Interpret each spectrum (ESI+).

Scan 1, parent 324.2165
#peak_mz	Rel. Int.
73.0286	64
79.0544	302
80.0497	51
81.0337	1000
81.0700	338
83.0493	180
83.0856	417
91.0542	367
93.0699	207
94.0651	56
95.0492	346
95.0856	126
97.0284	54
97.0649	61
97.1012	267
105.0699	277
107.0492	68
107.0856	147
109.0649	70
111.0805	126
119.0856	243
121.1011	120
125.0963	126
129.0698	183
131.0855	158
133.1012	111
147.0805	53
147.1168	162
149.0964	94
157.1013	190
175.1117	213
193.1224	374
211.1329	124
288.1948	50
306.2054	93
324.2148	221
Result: The ion is C18H30NO4+. Estimated probability 0.99. RT = 9.8 min.
Annotated peaks: 73.0286 C3H5O2+; 79.0544 C6H7+; 80.0497 C5H6N+; 81.0337 C5H5O+; 81.0700 C6H9+; 83.0493 C5H7O+; 83.0856 C6H11+; 91.0542 C7H7+; 93.0699 C7H9+; 94.0651 C6H8N+; 95.0492 C6H7O+; 95.0856 C7H11+; 97.0284 C5H5O2+; 97.0649 C6H9O+; 97.1012 C7H13+; 105.0699 C8H9+; 107.0492 C7H7O+; 107.0856 C8H11+; 109.0649 C7H9O+; 111.0805 C7H11O+; 119.0856 C9H11+; 121.1011 C9H13+; 125.0963 C8H13O+ (C10H17NO3 lost); 129.0698 C10H9+ (C8H21NO4 lost); 131.0855 C10H11+ (C8H19NO4 lost); 133.1012 C10H13+ (C8H17NO4 lost); 147.0805 C10H11O+ (C8H19NO3 lost); 147.1168 C11H15+ (C7H15NO4 lost); 149.0964 C10H13O+ (C8H17NO3 lost); 157.1013 C12H13+ (C6H17NO4 lost); 175.1117 C12H15O+ (C6H15NO3 lost); 193.1224 C12H17O2+ (C6H13NO2 lost); 211.1329 C12H19O3+ (C6H11NO lost); 288.1948 C18H26NO2+ (2 H2O lost); 306.2054 C18H28NO3+ (H2O lost); 324.2148 C18H30NO4+ precursor

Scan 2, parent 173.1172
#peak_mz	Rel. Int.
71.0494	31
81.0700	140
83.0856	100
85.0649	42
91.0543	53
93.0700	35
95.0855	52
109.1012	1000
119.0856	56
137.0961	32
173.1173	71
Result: The ion is C9H17O3+. Estimated probability 1.00. RT = 9.9 min.
Annotated peaks: 81.0700 C6H9+ (C3H8O3 lost); 83.0856 C6H11+ (C3H6O3 lost); 85.0649 C5H9O+ (C4H8O2 lost); 91.0543 C7H7+ (C2H10O3 lost); 95.0855 C7H11+ (C2H6O3 lost); 109.1012 C8H13+ (CH2O2 + H2O lost); 119.0856 C9H11+ (3 H2O lost); 173.1173 C9H17O3+ precursor

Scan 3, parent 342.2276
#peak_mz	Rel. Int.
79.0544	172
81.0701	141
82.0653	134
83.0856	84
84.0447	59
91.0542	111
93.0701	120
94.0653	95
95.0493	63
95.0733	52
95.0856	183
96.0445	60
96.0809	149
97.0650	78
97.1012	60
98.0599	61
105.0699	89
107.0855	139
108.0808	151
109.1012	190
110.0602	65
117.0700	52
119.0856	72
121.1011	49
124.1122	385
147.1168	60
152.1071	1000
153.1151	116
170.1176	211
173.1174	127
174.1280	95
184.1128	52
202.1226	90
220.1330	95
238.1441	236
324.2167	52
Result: Ion C18H32NO5+, likely [M+H]+ of C18H31NO5; structure open. Estimated probability 0.82. RT = 9.7 min.
Annotated peaks: 79.0544 C6H7+; 81.0701 C6H9+; 82.0653 C5H8N+; 83.0856 C6H11+; 84.0447 C4H6NO+; 91.0542 C7H7+; 93.0701 C7H9+; 94.0653 C6H8N+; 95.0493 C6H7O+; 95.0856 C7H11+; 96.0445 C5H6NO+; 96.0809 C6H10N+; 97.0650 C6H9O+; 97.1012 C7H13+; 98.0599 C5H8NO+; 105.0699 C8H9+; 107.0855 C8H11+; 108.0808 C7H10N+; 109.1012 C8H13+; 110.0602 C6H8NO+; 117.0700 C9H9+; 119.0856 C9H11+; 121.1011 C9H13+; 124.1122 C8H14N+; 147.1168 C11H15+ (C7H17NO5 lost); 152.1071 C9H14NO+ (C9H18O4 lost); 170.1176 C9H16NO2+ (C9H16O3 lost); 173.1174 C9H17O3+ (C9H15NO2 lost); 174.1280 C12H16N+ (C6H16O5 lost); 184.1128 C13H14N+ (C5H18O5 lost); 238.1441 C13H20NO3+ (C5H12O2 lost); 324.2167 C18H30NO4+ (H2O lost)

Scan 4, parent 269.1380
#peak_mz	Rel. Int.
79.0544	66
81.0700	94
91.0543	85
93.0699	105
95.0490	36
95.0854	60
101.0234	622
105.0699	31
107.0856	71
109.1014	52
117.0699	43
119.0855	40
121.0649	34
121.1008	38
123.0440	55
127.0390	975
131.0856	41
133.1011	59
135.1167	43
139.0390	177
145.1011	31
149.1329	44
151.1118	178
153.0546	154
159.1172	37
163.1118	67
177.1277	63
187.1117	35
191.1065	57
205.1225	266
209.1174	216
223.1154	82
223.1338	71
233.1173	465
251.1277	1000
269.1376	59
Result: The ion is C14H21O5+. Estimated probability 0.99. RT = 9.9 min.
Annotated peaks: 79.0544 C6H7+ (C8H14O5 lost); 81.0700 C6H9+ (C8H12O5 lost); 91.0543 C7H7+ (C7H14O5 lost); 93.0699 C7H9+ (C7H12O5 lost); 95.0854 C7H11+ (C7H10O5 lost); 101.0234 C4H5O3+ (C10H16O2 lost); 107.0856 C8H11+ (C6H10O5 lost); 109.1014 C8H13+ (C6H8O5 lost); 117.0699 C9H9+ (C5H12O5 lost); 123.0440 C7H7O2+ (C7H14O3 lost); 127.0390 C6H7O3+ (C8H14O2 lost); 131.0856 C10H11+ (C4H10O5 lost); 133.1011 C10H13+ (C4H8O5 lost); 135.1167 C10H15+ (C4H6O5 lost); 139.0390 C7H7O3+ (C7H14O2 lost); 149.1329 C11H17+ (C3H4O5 lost); 151.1118 C10H15O+ (C4H6O4 lost); 153.0546 C8H9O3+ (C6H12O2 lost); 163.1118 C11H15O+ (C3H6O4 lost); 177.1277 C12H17O+ (C2H4O4 lost); 191.1065 C12H15O2+ (C2H6O3 lost); 205.1225 C13H17O2+ (CH2O2 + H2O lost); 209.1174 C12H17O3+ (C2H4O2 lost); 223.1338 C13H19O3+ (CH2O2 lost); 233.1173 C14H17O3+ (2 H2O lost); 251.1277 C14H19O4+ (H2O lost); 269.1376 C14H21O5+ precursor

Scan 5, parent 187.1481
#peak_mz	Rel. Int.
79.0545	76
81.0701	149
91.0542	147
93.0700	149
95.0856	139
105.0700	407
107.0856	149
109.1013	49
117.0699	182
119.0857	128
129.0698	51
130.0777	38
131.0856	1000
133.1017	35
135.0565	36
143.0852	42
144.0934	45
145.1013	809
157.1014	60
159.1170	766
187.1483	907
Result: The ion is C14H19+. Estimated probability 1.00. RT = 9.7 min.
Annotated peaks: 79.0545 C6H7+ (C8H12 lost); 81.0701 C6H9+ (C8H10 lost); 91.0542 C7H7+ (C7H12 lost); 93.0700 C7H9+ (C7H10 lost); 95.0856 C7H11+ (C7H8 lost); 105.0700 C8H9+ (C6H10 lost); 107.0856 C8H11+ (C6H8 lost); 109.1013 C8H13+ (C6H6 lost); 117.0699 C9H9+ (C5H10 lost); 119.0857 C9H11+ (C5H8 lost); 129.0698 C10H9+ (C4H10 lost); 131.0856 C10H11+ (C4H8 lost); 143.0852 C11H11+ (C3H8 lost); 145.1013 C11H13+ (C3H6 lost); 157.1014 C12H13+ (C2H6 lost); 159.1170 C12H15+ (C2H4 lost); 187.1483 C14H19+ precursor

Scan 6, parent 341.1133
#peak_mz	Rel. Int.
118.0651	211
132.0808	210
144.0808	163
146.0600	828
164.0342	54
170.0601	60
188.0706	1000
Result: Ion C18H17N2O5+, likely [M+H]+ of C18H16N2O5; structure open. Estimated probability 1.00. RT = 10.0 min.
Annotated peaks: 118.0651 C8H8N+; 132.0808 C9H10N+; 144.0808 C10H10N+ (C8H7NO5 lost); 146.0600 C9H8NO+ (C9H9NO4 lost); 164.0342 C8H6NO3+ (C10H11NO2 lost); 170.0601 C11H8NO+ (C7H9NO4 lost); 188.0706 C11H10NO2+ (C7H7NO3 lost)
Chance of each structure for C18H16N2O5 [M+H]+: O=C(O)c1ccc(O)c(NC(Cc2c[nH]c3ccccc23)C(=O)O)c1 0.21; something else 0.79

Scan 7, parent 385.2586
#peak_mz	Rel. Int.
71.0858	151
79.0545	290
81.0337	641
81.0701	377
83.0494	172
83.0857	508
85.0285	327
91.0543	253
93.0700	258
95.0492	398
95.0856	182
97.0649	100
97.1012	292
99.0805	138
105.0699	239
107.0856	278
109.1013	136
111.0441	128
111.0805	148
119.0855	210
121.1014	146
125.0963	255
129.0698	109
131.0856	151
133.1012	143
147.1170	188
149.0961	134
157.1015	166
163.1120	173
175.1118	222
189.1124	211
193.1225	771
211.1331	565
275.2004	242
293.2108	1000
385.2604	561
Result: The ion is C21H37O6+. Estimated probability 0.98. RT = 9.8 min.
Annotated peaks: 71.0858 C5H11+; 79.0545 C6H7+; 81.0337 C5H5O+; 81.0701 C6H9+; 83.0494 C5H7O+; 83.0857 C6H11+; 85.0285 C4H5O2+; 91.0543 C7H7+; 93.0700 C7H9+; 95.0492 C6H7O+; 95.0856 C7H11+; 97.0649 C6H9O+; 97.1012 C7H13+; 99.0805 C6H11O+; 105.0699 C8H9+; 107.0856 C8H11+; 109.1013 C8H13+; 111.0441 C6H7O2+; 111.0805 C7H11O+; 119.0855 C9H11+; 121.1014 C9H13+; 125.0963 C8H13O+; 129.0698 C10H9+; 131.0856 C10H11+; 133.1012 C10H13+; 147.1170 C11H15+; 149.0961 C10H13O+; 157.1015 C12H13+; 163.1120 C11H15O+; 175.1118 C12H15O+; 189.1124 C9H17O4+ (C12H20O2 lost); 193.1225 C12H17O2+ (C9H20O4 lost); 211.1331 C12H19O3+ (C9H18O3 lost); 275.2004 C18H27O2+ (C3H10O4 lost); 293.2108 C18H29O3+ (C3H8O3 lost); 385.2604 C21H37O6+ precursor

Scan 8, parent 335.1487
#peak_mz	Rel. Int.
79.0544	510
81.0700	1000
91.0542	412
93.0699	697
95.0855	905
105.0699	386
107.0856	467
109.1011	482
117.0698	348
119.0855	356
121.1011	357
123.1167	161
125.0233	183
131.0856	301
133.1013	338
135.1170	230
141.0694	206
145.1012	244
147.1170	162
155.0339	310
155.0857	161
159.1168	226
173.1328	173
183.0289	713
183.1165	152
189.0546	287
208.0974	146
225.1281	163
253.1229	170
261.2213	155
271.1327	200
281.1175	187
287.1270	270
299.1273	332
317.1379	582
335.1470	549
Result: Ion C18H23O6+, likely [M+H]+ of C18H22O6; structure open. Estimated probability 0.70. RT = 10.0 min.
Annotated peaks: 79.0544 C6H7+; 81.0700 C6H9+; 91.0542 C7H7+; 93.0699 C7H9+; 95.0855 C7H11+; 105.0699 C8H9+; 107.0856 C8H11+; 109.1011 C8H13+; 117.0698 C9H9+; 119.0855 C9H11+; 121.1011 C9H13+; 123.1167 C9H15+; 125.0233 C6H5O3+; 131.0856 C10H11+; 133.1013 C10H13+; 135.1170 C10H15+; 141.0694 C11H9+ (C7H14O6 lost); 145.1012 C11H13+ (C7H10O6 lost); 147.1170 C11H15+ (C7H8O6 lost); 155.0339 C7H7O4+ (C11H16O2 lost); 155.0857 C12H11+ (C6H12O6 lost); 159.1168 C12H15+ (C6H8O6 lost); 173.1328 C13H17+ (C5H6O6 lost); 183.0289 C8H7O5+ (C10H16O lost); 183.1165 C14H15+ (C4H8O6 lost); 189.0546 C11H9O3+ (C7H14O3 lost); 225.1281 C16H17O+ (C2H6O5 lost); 253.1229 C17H17O2+ (CH6O4 lost); 271.1327 C17H19O3+ (CH2O2 + H2O lost); 281.1175 C18H17O3+ (3 H2O lost); 287.1270 C17H19O4+ (CH4O2 lost); 299.1273 C18H19O4+ (2 H2O lost); 317.1379 C18H21O5+ (H2O lost); 335.1470 C18H23O6+ precursor

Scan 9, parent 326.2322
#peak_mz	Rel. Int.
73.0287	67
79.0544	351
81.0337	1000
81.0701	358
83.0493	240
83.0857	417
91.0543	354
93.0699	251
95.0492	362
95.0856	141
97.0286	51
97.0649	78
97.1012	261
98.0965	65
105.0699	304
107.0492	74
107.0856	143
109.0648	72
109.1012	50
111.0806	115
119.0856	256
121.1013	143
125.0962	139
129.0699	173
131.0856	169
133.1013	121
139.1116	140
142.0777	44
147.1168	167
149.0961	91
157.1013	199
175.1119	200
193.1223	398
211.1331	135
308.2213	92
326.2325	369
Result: Tentative composition C18H32NO4+. Estimated probability 0.80. RT = 10.0 min.
Annotated peaks: 73.0287 C3H5O2+; 79.0544 C6H7+; 81.0337 C5H5O+; 81.0701 C6H9+; 83.0493 C5H7O+; 83.0857 C6H11+; 91.0543 C7H7+; 93.0699 C7H9+; 95.0492 C6H7O+; 95.0856 C7H11+; 97.0286 C5H5O2+; 97.0649 C6H9O+; 97.1012 C7H13+; 98.0965 C6H12N+; 105.0699 C8H9+; 107.0492 C7H7O+; 107.0856 C8H11+; 109.0648 C7H9O+; 109.1012 C8H13+; 111.0806 C7H11O+; 119.0856 C9H11+; 121.1013 C9H13+; 125.0962 C8H13O+; 129.0699 C10H9+ (C8H23NO4 lost); 131.0856 C10H11+ (C8H21NO4 lost); 133.1013 C10H13+ (C8H19NO4 lost); 139.1116 C9H15O+ (C9H17NO3 lost); 147.1168 C11H15+ (C7H17NO4 lost); 149.0961 C10H13O+ (C8H19NO3 lost); 157.1013 C12H13+ (C6H19NO4 lost); 175.1119 C12H15O+ (C6H17NO3 lost); 193.1223 C12H17O2+ (C6H15NO2 lost); 211.1331 C12H19O3+ (C6H13NO lost); 308.2213 C18H30NO3+ (H2O lost); 326.2325 C18H32NO4+ precursor

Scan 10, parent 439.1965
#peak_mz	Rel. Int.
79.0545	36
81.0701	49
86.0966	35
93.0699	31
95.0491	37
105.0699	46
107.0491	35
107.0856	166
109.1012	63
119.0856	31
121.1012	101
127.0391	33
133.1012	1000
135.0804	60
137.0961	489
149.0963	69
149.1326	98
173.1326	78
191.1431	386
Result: The ion is C22H31O9+. Estimated probability 0.94. RT = 9.7 min.
Annotated peaks: 81.0701 C6H9+; 105.0699 C8H9+; 107.0856 C8H11+; 109.1012 C8H13+; 121.1012 C9H13+; 133.1012 C10H13+; 135.0804 C9H11O+; 137.0961 C9H13O+; 149.0963 C10H13O+; 149.1326 C11H17+; 173.1326 C13H17+; 191.1431 C13H19O+

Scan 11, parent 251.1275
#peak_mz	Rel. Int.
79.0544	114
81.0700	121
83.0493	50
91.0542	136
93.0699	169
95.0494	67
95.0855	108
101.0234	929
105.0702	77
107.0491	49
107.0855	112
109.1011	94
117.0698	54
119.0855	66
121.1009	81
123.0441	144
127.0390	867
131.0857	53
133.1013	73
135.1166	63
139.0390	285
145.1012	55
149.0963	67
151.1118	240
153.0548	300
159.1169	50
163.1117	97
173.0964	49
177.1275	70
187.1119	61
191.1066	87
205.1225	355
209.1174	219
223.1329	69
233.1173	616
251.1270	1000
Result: The ion is C14H19O4+. Estimated probability 0.99. RT = 9.9 min.
Annotated peaks: 79.0544 C6H7+ (C8H12O4 lost); 81.0700 C6H9+ (C8H10O4 lost); 83.0493 C5H7O+ (C9H12O3 lost); 91.0542 C7H7+ (C7H12O4 lost); 93.0699 C7H9+ (C7H10O4 lost); 95.0494 C6H7O+ (C8H12O3 lost); 95.0855 C7H11+ (C7H8O4 lost); 101.0234 C4H5O3+ (C10H14O lost); 105.0702 C8H9+ (C6H10O4 lost); 107.0491 C7H7O+ (C7H12O3 lost); 107.0855 C8H11+ (C6H8O4 lost); 109.1011 C8H13+ (C6H6O4 lost); 117.0698 C9H9+ (C5H10O4 lost); 119.0855 C9H11+ (C5H8O4 lost); 121.1009 C9H13+ (C5H6O4 lost); 123.0441 C7H7O2+ (C7H12O2 lost); 127.0390 C6H7O3+ (C8H12O lost); 131.0857 C10H11+ (C4H8O4 lost); 133.1013 C10H13+ (C4H6O4 lost); 135.1166 C10H15+ (C4H4O4 lost); 139.0390 C7H7O3+ (C7H12O lost); 145.1012 C11H13+ (C3H6O4 lost); 149.0963 C10H13O+ (C4H6O3 lost); 151.1118 C10H15O+ (C4H4O3 lost); 153.0548 C8H9O3+ (C6H10O lost); 159.1169 C12H15+ (C2H4O4 lost); 163.1117 C11H15O+ (C3H4O3 lost); 173.0964 C12H13O+ (C2H6O3 lost); 177.1275 C12H17O+ (C2H2O3 lost); 187.1119 C13H15O+ (CH2O2 + H2O lost); 191.1066 C12H15O2+ (C2H4O2 lost); 205.1225 C13H17O2+ (CH2O2 lost); 209.1174 C12H17O3+ (C2H2O lost); 223.1329 C13H19O3+ (CO lost); 233.1173 C14H17O3+ (H2O lost); 251.1270 C14H19O4+ precursor

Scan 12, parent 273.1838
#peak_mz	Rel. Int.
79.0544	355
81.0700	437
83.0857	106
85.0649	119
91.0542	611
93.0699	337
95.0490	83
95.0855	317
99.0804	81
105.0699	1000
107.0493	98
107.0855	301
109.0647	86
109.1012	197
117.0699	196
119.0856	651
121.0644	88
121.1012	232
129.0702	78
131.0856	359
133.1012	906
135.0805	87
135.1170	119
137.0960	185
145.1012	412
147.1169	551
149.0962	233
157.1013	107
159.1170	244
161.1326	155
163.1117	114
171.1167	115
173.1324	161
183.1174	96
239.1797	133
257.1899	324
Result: The ion is C18H25O2+. Estimated probability 0.99. RT = 10.0 min.
Annotated peaks: 79.0544 C6H7+ (C12H18O2 lost); 81.0700 C6H9+ (C12H16O2 lost); 83.0857 C6H11+ (C12H14O2 lost); 85.0649 C5H9O+ (C13H16O lost); 91.0542 C7H7+ (C11H18O2 lost); 93.0699 C7H9+ (C11H16O2 lost); 95.0490 C6H7O+ (C12H18O lost); 95.0855 C7H11+ (C11H14O2 lost); 99.0804 C6H11O+ (C12H14O lost); 105.0699 C8H9+ (C10H16O2 lost); 107.0493 C7H7O+ (C11H18O lost); 107.0855 C8H11+ (C10H14O2 lost); 109.0647 C7H9O+ (C11H16O lost); 109.1012 C8H13+ (C10H12O2 lost); 117.0699 C9H9+ (C9H16O2 lost); 119.0856 C9H11+ (C9H14O2 lost); 121.0644 C8H9O+ (C10H16O lost); 121.1012 C9H13+ (C9H12O2 lost); 129.0702 C10H9+ (C8H16O2 lost); 131.0856 C10H11+ (C8H14O2 lost); 133.1012 C10H13+ (C8H12O2 lost); 135.0805 C9H11O+ (C9H14O lost); 135.1170 C10H15+ (C8H10O2 lost); 137.0960 C9H13O+ (C9H12O lost); 145.1012 C11H13+ (C7H12O2 lost); 147.1169 C11H15+ (C7H10O2 lost); 149.0962 C10H13O+ (C8H12O lost); 157.1013 C12H13+ (C6H12O2 lost); 159.1170 C12H15+ (C6H10O2 lost); 161.1326 C12H17+ (C6H8O2 lost); 163.1117 C11H15O+ (C7H10O lost); 171.1167 C13H15+ (C5H10O2 lost); 173.1324 C13H17+ (C5H8O2 lost); 183.1174 C14H15+ (C4H10O2 lost)

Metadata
Source: Solanum lycopersicum
Acquired on: Q Exactive
Extract: methanol-water (1:1)
Material: Seed
Method: Scherzo column, positive ESI, Q Exactive
Data set: Tomato Endophyte Positive Mode
Keywords: Tomato, Endophyte
